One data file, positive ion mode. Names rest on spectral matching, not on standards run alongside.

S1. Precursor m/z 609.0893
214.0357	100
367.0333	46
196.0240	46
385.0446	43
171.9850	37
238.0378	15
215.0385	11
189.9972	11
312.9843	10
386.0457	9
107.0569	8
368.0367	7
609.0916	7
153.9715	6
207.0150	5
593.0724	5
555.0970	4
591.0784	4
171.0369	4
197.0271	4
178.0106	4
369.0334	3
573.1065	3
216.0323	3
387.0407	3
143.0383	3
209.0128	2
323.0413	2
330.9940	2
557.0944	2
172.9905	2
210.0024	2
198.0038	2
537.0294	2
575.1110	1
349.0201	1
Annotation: Ion C29H15F2N8O4S+; neutral C29H14F2N8O4S, RDBE 26; structure open. Observed at 0.8 min.
Peaks: 591.0784 = C29H13F2N8O3S+ | 609.0916 = C29H15F2N8O4S+ (precursor)

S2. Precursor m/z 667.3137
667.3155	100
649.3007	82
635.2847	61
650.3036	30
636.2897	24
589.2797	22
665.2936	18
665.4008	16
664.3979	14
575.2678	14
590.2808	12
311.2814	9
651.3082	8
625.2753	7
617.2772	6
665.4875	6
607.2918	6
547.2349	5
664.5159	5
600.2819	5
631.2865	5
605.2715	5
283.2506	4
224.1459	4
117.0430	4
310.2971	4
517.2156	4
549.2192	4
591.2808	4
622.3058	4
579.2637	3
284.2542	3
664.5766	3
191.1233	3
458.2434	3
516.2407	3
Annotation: Likely formula C38H42N4O7 ([M+H]+, ion C38H43N4O7+). Observed at 4.9 min.
Peaks: 547.2349 = C33H31N4O4+ | 549.2192 = C37H29N2O3+ | 575.2678 = C37H37NO5+• | 589.2797 = C36H37N4O4+ | 591.2808 = C32H39N4O7+ | 607.2918 = C36H39N4O5+ | 617.2772 = C37H37N4O5+ | 635.2847 = C37H39N4O6+ | 649.3007 = C38H41N4O6+ | 667.3155 = C38H43N4O7+ (precursor)

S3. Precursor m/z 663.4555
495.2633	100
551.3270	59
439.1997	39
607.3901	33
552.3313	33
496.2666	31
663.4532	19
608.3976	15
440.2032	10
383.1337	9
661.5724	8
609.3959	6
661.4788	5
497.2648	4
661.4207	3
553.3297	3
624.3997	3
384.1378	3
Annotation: Tris(2,4-di-tert-butylphenyl)phosphate, C42H63O4P, [M+H]+, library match (level 2). SMILES CC(C)(C)c1ccc(OP(=O)(Oc2ccc(C(C)(C)C)cc2C(C)(C)C)Oc2ccc(C(C)(C)C)cc2C(C)(C)C)c(C(C)(C)C)c1. Class: Organic acids and derivatives > Organic phosphoric acids and derivatives. Observed at 8.0 min.
Peaks: 551.3270 = C34H48O4P+ | 607.3901 = C38H56O4P+ | 608.3976 = C38H57O4P+• | 663.4532 = C42H64O4P+ (precursor)

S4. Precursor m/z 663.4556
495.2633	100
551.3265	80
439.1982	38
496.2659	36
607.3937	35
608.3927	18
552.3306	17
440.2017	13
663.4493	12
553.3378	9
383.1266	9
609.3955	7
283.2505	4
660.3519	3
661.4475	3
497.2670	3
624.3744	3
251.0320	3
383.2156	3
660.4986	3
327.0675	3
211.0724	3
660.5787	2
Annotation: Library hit: Tris(2,4-di-tert-butylphenyl)phosphate; C42H63O4P; [M+H]+; CC(C)(C)c1ccc(OP(=O)(Oc2ccc(C(C)(C)C)cc2C(C)(C)C)Oc2ccc(C(C)(C)C)cc2C(C)(C)C)c(C(C)(C)C)c1. Regioisomers cannot be ruled out by MS2. Observed at 8.0 min.
Peaks: 551.3265 = C34H48O4P+

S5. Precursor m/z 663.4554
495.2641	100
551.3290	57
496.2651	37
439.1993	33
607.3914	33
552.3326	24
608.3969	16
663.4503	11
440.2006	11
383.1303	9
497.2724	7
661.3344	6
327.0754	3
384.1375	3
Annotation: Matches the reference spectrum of Tris(2,4-di-tert-butylphenyl)phosphate. Formula C42H63O4P, ion [M+H]+, structure CC(C)(C)c1ccc(OP(=O)(Oc2ccc(C(C)(C)C)cc2C(C)(C)C)Oc2ccc(C(C)(C)C)cc2C(C)(C)C)c(C(C)(C)C)c1. Observed at 8.0 min.
Peaks: 495.2641 = C30H40O4P+ | 551.3290 = C34H48O4P+ | 607.3914 = C38H56O4P+ | 663.4503 = C42H64O4P+ (precursor)

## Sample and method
Sample origin: Moorena bouillonii
Instrument: impact HD
Shrimp association: shrimp
Material: cyanobacterial biomass
Extract: dichloromethane-methanol (2:1)
Latitude and longitude as deposited: 13.25 N, 144.65 E
Setting: Guam
Data set: Moorena bouillonii extracts
